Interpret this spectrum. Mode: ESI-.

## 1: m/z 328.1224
328.1225,100 [C15H22NO5S- precursor]; 296.0963,1 [C14H18NO4S- (CH4O lost)]; 256.0652,1 [C11H14NO4S- (piece *N(C(=O)CS(=O)(=O)O)c1c(C)cccc1CC)]; 192.0336,3 [C6H10NO4S-]; 174.1290,1 [C12H16N-]; 135.0815,4 [C9H11O-]; 120.9595,25 [C2HO4S-]
What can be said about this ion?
Level 2: Metolachlor ESA | C15H23NO5S | [M-H]- | CCc1cccc(C)c1N(C(=O)CS(=O)(=O)O)C(C)COC. Class: Benzenoids / Benzene and substituted derivatives. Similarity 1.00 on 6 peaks.
